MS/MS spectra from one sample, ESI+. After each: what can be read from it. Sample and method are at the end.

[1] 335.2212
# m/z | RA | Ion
81.071 | 56 | C6H9+
93.070 | 75 | C7H9+
95.086 | 76 | C7H11+
107.086 | 100 | C8H11+
109.102 | 65 | C8H13+
119.086 | 56 | C9H11+
121.101 | 96 | C9H13+
177.164 | 81 | C13H21+
317.175 | 53 | 
335.222 | 61 | C20H31O4+ (precursor)
Composition C20H31O4+; not identified further. Retention 7.6 min.

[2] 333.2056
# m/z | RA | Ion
81.070 | 26 | C6H9+
95.086 | 28 | C7H11+
107.086 | 25 | C8H11+
119.086 | 26 | C9H11+
123.080 | 29 | C8H11O+
145.101 | 29 | C11H13+
297.185 | 35 | C20H25O2+
315.159 | 28 | 
315.196 | 55 | C20H27O3+
333.206 | 100 | C20H29O4+ (precursor)
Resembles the [M+H-2H2O]+ spectrum of a known compound (CC1CCC2(CO)C(C(=O)O)=CCCC2C1(C)CCC(CO)CCO, m/z 319.2268); the precursor differs by +O -H2. Ion formula C20H29O4+. Treat the relationship as a lead only. Retention 7.6 min.

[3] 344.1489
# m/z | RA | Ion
91.055 | 11 | C7H7+
129.070 | 17 | C10H9+
137.060 | 28 | C8H9O2+
157.065 | 29 | C11H9O+
185.059 | 42 | C12H9O2+
221.096 | 50 | C16H13O+
235.111 | 17 | C17H15O+
263.106 | 17 | C18H15O2+
309.112 | 100 | C19H17O4+
327.122 | 32 | C19H19O5+
Composition C19H22NO5+; not identified further. Retention 7.7 min.

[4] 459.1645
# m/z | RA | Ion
91.058 | 8 | C4H11S+
145.079 | 4 | 
285.009 | 3 | 
342.996 | 2 | 
359.028 | 7 | 
398.112 | 9 | C24H17FN3S+
424.127 | 100 | C26H19FN3S+
441.153 | 11 | C26H22FN4S+
442.138 | 9 | C26H21FN3OS+
459.163 | 41 | C26H24FN4OS+ (precursor)
Ion C26H24FN4OS+; neutral C26H23FN4OS, RDBE 17; structure open. Retention 7.7 min.

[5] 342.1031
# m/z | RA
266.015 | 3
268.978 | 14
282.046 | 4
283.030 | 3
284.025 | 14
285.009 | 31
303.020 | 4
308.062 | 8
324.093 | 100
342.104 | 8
No confident match or formula. Retention 7.7 min.

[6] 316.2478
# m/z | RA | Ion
95.086 | 14 | C7H11+
107.086 | 11 | C8H11+
109.101 | 26 | C8H13+
121.101 | 23 | C9H13+
135.117 | 13 | C10H15+
149.133 | 10 | C11H17+
153.091 | 10 | C9H13O2+
163.148 | 12 | C12H19+
167.107 | 20 | C10H15O2+
263.200 | 100 | C17H27O2+
C17H34NO4+; most likely C17H30O4 as [M+NH4]+. No structure assigned. Retention 7.8 min.

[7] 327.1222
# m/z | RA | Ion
107.049 | 29 | C7H7O+
111.117 | 17 | 
217.101 | 13 | C17H13+
221.096 | 25 | C16H13O+
235.112 | 52 | C17H15O+
245.096 | 20 | C18H13O+
263.107 | 100 | C18H15O2+
281.117 | 29 | C18H17O3+
291.102 | 44 | C19H15O3+
309.112 | 21 | C19H17O4+
Composition C19H19O5+; not identified further. Retention 7.9 min.

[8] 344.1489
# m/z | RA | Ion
217.101 | 8 | C17H13+
219.117 | 8 | C17H15+
221.096 | 20 | C16H13O+
235.112 | 40 | C17H15O+
245.096 | 15 | C18H13O+
263.107 | 100 | C18H15O2+
273.091 | 10 | C19H13O2+
281.117 | 48 | C18H17O3+
291.101 | 58 | C19H15O3+
309.112 | 68 | C19H17O4+
Composition C19H22NO5+; not identified further. Retention 7.9 min.

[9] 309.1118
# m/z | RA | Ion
123.081 | 25 | C8H11O+
181.122 | 39 | 
210.149 | 30 | 
221.096 | 26 | C16H13O+
235.112 | 55 | C17H15O+
263.106 | 100 | C18H15O2+
281.117 | 21 | C18H17O3+
291.100 | 38 | 
291.195 | 27 | 
309.112 | 40 | C19H17O4+ (precursor)
Composition C19H17O4+; not identified further. Retention 7.9 min.

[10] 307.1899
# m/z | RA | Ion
93.070 | 11 | C7H9+
95.086 | 19 | C7H11+
109.065 | 13 | C7H9O+
109.101 | 25 | C8H13+
151.075 | 16 | C9H11O2+
231.138 | 11 | C15H19O2+
249.149 | 12 | C15H21O3+
271.170 | 12 | C18H23O2+
289.180 | 29 | C18H25O3+
307.189 | 100 | C18H27O4+ (precursor)
Composition C18H27O4+; not identified further. Retention 7.9 min.

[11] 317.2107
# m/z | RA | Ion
95.086 | 34 | C7H11+
107.086 | 35 | C8H11+
109.101 | 56 | C8H13+
119.086 | 42 | C9H11+
149.096 | 36 | C10H13O+
201.128 | 36 | C14H17O+
215.143 | 38 | C15H19O+
257.189 | 38 | 
299.201 | 71 | C20H27O2+
317.212 | 100 | C20H29O3+ (precursor)
Composition C20H29O3+; not identified further. Retention 7.9 min.
Chance of each structure for C20H28O3 [M+H]+: hydroxyretinoate, CC(C=CC1=C(C)C(O)CCC1(C)C)=CC=CC(C)=CC(=O)O: 0.12; not listed: 0.88

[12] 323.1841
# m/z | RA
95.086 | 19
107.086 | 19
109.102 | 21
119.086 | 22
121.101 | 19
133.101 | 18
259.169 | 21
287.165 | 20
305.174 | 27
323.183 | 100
No confident match or formula. Retention 8.0 min.

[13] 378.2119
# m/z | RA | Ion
101.060 | 12 | C5H9O2+
111.044 | 62 | C6H7O2+
115.076 | 25 | C6H11O2+
129.055 | 43 | C6H9O3+
143.070 | 66 | C7H11O3+
147.065 | 12 | C6H11O4+
161.081 | 73 | C7H13O4+
183.102 | 17 | C10H15O3+
201.112 | 35 | C10H17O4+
215.128 | 100 | C11H19O4+
C17H32NO8+; most likely C17H28O8 as [M+NH4]+. No structure assigned. Retention 8.0 min.
Chance of each structure for C17H28O8 [M+NH4]+: COC(=O)CCCCC(=O)OCCCCOC(=O)CCCCC(=O)O (in silico): 0.07; O=C(O)CCCCCC(=O)OCCCCOC(=O)CCCCC(=O)O (in silico): 0.04; not listed: 0.89

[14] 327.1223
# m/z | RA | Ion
157.065 | 23 | C11H9O+
183.081 | 27 | C13H11O+
185.096 | 28 | C13H13O+
221.096 | 29 | C16H13O+
225.127 | 26 | C16H17O+
235.111 | 90 | C17H15O+
253.122 | 38 | C17H17O2+
263.106 | 89 | C18H15O2+
281.117 | 100 | C18H17O3+
309.112 | 22 | C19H17O4+
Composition C19H19O5+; not identified further. Retention 8.0 min.

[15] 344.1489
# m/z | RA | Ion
140.053 | 37 | 
205.122 | 20 | C13H17O2+
221.096 | 14 | C16H13O+
225.128 | 10 | C16H17O+
235.112 | 35 | C17H15O+
253.122 | 18 | C17H17O2+
263.106 | 45 | C18H15O2+
281.117 | 100 | C18H17O3+
309.112 | 44 | C19H17O4+
327.124 | 12 | C19H19O5+
Composition C19H22NO5+; not identified further. Retention 8.0 min.

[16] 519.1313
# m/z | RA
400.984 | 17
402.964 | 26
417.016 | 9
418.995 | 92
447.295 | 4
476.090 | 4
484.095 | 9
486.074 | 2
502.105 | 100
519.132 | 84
Not annotated. Retention 8.0 min.

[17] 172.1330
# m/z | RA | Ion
81.070 | 5 | C6H9+
83.086 | 5 | C6H11+
91.055 | 3 | 
93.070 | 3 | 
95.086 | 7 | C7H11+
109.101 | 100 | C8H13+
111.081 | 4 | 
119.086 | 9 | C9H11+
137.096 | 6 | C9H13O+
155.107 | 19 | C9H15O2+
C9H18NO2+; most likely C9H14O2 as [M+NH4]+. No structure assigned. Retention 8.0 min.

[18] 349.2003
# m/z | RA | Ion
81.070 | 14 | C6H9+
95.086 | 14 | C7H11+
107.086 | 15 | C8H11+
109.102 | 13 | C8H13+
121.102 | 12 | C9H13+
285.185 | 16 | C19H25O2+
296.230 | 14 | 
313.180 | 16 | C20H25O3+
331.190 | 26 | C20H27O4+
349.199 | 100 | C20H29O5+ (precursor)
Composition C20H29O5+; not identified further. Retention 8.1 min.

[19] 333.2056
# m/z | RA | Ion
95.086 | 26 | C7H11+
105.070 | 24 | C8H9+
107.086 | 28 | C8H11+
119.086 | 24 | C9H11+
133.101 | 24 | C10H13+
157.101 | 25 | C12H13+
297.185 | 33 | C20H25O2+
315.158 | 28 | 
315.196 | 46 | C20H27O3+
333.205 | 100 | C20H29O4+ (precursor)
Composition C20H29O4+; not identified further. Retention 8.2 min.

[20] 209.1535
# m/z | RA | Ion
84.960 | 77 | 
93.070 | 61 | C7H9+
95.086 | 54 | C7H11+
107.086 | 72 | C8H11+
111.081 | 64 | C7H11O+
133.101 | 91 | C10H13+
149.132 | 68 | C11H17+
173.133 | 83 | C13H17+
191.143 | 78 | C13H19O+
209.154 | 100 | C13H21O2+ (precursor)
Composition C13H21O2+; not identified further. Retention 8.2 min.

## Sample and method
Source given for the study: environmental samples
MS platform: Q Exactive
Run details: extract: solid phase extraction (PPL), methanol elution; setting: nearshore; depth (m): 10; method: C18 reverse phase, Q Exactive; material: seawater dissolved organic matter
Project: DOM samples from Aruba 2019
